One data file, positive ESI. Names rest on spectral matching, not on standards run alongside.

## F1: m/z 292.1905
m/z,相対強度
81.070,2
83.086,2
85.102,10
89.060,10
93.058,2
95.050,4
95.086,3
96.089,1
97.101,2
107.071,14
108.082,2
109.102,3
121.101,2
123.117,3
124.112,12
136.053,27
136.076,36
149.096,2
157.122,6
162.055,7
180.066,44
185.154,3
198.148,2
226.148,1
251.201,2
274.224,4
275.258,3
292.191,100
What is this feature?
Ion C17H26NO3+, likely [M+H]+ of C17H25NO3; structure open. Observed at 636 s.
Structure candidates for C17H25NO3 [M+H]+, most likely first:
octyl 3,4-dihydro-2H-1,4-benzoxazine-8-carboxylate, CCCCCCCCOC(=O)c1cccc2c1OCCN2, p=0.20
octyl 4-acetamidobenzoate, CCCCCCCCOC(=O)c1ccc(NC(C)=O)cc1 (in silico), p=0.11
octan-2-yl 4-acetamidobenzoate, CCCCCCC(C)OC(=O)c1ccc(NC(C)=O)cc1, p=0.05
none of these, p=0.64
Fragment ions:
m/z 292.191 C17H26NO3+ (precursor)
m/z 185.154 C11H21O2+
m/z 180.066 C9H10NO3+
m/z 162.055 C9H8NO2+
m/z 157.122 C9H17O2+
m/z 136.076 C8H10NO+
m/z 136.053 C8H8O2+•
m/z 124.112 C8H14N+
m/z 123.117 C9H15+
m/z 109.102 C8H13+
m/z 107.071 C4H11O3+
m/z 97.101 C7H13+
m/z 95.086 C7H11+
m/z 95.050 C6H7O+
m/z 85.102 C6H13+
m/z 81.070 C6H9+

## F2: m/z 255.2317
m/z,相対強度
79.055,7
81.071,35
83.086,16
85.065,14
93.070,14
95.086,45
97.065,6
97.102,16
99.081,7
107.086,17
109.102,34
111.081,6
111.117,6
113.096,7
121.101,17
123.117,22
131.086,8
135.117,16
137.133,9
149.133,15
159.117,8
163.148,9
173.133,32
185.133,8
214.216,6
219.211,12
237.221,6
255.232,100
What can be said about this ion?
Ion formula C16H31O2+; adduct and structure open. Observed at 637 s.
Fragment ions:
m/z 255.232 C16H31O2+ (precursor)
m/z 237.221 C16H29O+
m/z 219.211 C16H27+
m/z 137.133 C10H17+
m/z 135.117 C10H15+
m/z 123.117 C9H15+
m/z 113.096 C7H13O+
m/z 111.117 C8H15+
m/z 111.081 C7H11O+
m/z 109.102 C8H13+
m/z 107.086 C8H11+
m/z 99.081 C6H11O+
m/z 97.102 C7H13+
m/z 97.065 C6H9O+
m/z 95.086 C7H11+
m/z 93.070 C7H9+
m/z 85.065 C5H9O+
m/z 83.086 C6H11+
m/z 81.071 C6H9+
m/z 79.055 C6H7+

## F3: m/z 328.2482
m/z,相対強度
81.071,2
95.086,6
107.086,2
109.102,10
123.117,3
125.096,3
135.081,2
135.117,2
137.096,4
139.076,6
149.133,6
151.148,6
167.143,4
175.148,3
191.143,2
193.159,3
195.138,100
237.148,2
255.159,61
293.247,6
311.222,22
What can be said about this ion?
Ion formula C18H34NO4+; adduct and structure open. Observed at 632 s.
Fragment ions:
m/z 311.222 C18H31O4+
m/z 255.159 C14H23O4+
m/z 195.138 C12H19O2+
m/z 151.148 C11H19+
m/z 149.133 C11H17+
m/z 139.076 C8H11O2+
m/z 109.102 C8H13+
m/z 95.086 C7H11+

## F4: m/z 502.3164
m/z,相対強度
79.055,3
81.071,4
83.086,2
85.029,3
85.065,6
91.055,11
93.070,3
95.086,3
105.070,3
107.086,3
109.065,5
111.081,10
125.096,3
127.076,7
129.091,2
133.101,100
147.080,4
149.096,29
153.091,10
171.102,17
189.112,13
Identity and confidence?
[M+NH4]+ of C29H40O6; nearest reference C(CC)c1ccc(C2OC(C(O)CO)C3OC(c4ccc(CCC)cc4)OC(CCC)C3O2)cc1, or a close isomer. Observed at 651 s.
Fragment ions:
m/z 189.112 C9H17O4+
m/z 171.102 C9H15O3+
m/z 153.091 C9H13O2+
m/z 149.096 C10H13O+
m/z 147.080 C10H11O+
m/z 133.101 C10H13+
m/z 109.065 C7H9O+
m/z 105.070 C8H9+
m/z 91.055 C7H7+
m/z 85.065 C5H9O+
m/z 79.055 C6H7+

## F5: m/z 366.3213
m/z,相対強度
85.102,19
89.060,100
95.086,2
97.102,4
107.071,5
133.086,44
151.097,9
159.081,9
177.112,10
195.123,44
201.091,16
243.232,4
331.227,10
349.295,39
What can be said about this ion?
Ion C19H44NO5+, likely [M+NH4]+ of C19H40O5; structure open. Observed at 638 s.
Structure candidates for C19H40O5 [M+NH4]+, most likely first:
2-[2-[2-(2-undecoxyethoxy)ethoxy]ethoxy]ethanol, CCCCCCCCCCCOCCOCCOCCOCCO, p=0.49
none of these, p=0.51
Fragment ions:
m/z 349.295 C19H41O5+
m/z 195.123 C8H19O5+
m/z 151.097 C6H15O4+
m/z 107.071 C4H11O3+
m/z 85.102 C6H13+

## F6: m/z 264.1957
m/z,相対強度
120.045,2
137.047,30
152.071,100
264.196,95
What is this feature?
Ion C16H26NO2+, likely [M+H]+ of C16H25NO2; structure open. Observed at 648 s.
Structure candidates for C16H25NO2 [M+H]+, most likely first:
2-ethylhexyl 4-(methylamino)benzoate, CCCCC(CC)COC(=O)c1ccc(NC)cc1, p=0.30
octan-2-yl 4-(methylamino)benzoate, CCCCCCC(C)OC(=O)c1ccc(NC)cc1, p=0.08
none of these, p=0.62
Fragment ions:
m/z 264.196 C16H26NO2+ (precursor)
m/z 152.071 C8H10NO2+
m/z 137.047 C7H7NO2+•

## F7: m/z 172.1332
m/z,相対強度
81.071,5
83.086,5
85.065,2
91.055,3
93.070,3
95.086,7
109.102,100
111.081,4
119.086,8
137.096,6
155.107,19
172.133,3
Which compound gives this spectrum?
Ion C9H18NO2+, likely [M+NH4]+ of C9H14O2; structure open. Observed at 645 s.
Fragment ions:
m/z 172.133 C9H18NO2+ (precursor)
m/z 155.107 C9H15O2+
m/z 137.096 C9H13O+
m/z 119.086 C9H11+
m/z 109.102 C8H13+
m/z 95.086 C7H11+
m/z 83.086 C6H11+
m/z 81.071 C6H9+

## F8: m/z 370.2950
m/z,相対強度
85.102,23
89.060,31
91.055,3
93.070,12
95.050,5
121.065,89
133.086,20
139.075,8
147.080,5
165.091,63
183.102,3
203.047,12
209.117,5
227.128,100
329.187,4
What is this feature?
Ion C21H40NO4+, likely [M+NH4]+ of C21H36O4; structure open. Likely class: Phenol ethers. Observed at 641 s.
Structure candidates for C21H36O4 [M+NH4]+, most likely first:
CCCCCCC(C)(C)c1ccc(OCCOCCOCCO)cc1, p=0.29
none of these, p=0.71
Fragment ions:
m/z 227.128 C12H19O4+
m/z 165.091 C10H13O2+
m/z 147.080 C10H11O+
m/z 139.075 C8H11O2+
m/z 121.065 C8H9O+
m/z 95.050 C6H7O+
m/z 93.070 C7H9+
m/z 85.102 C6H13+

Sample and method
Organism listed for the study: Lingulodinium
Acquired on: Q Exactive
Material: sea spray aerosol (PPL extracted)
Setting: coastal pier, red tide bloom
Method: positive mode
Title: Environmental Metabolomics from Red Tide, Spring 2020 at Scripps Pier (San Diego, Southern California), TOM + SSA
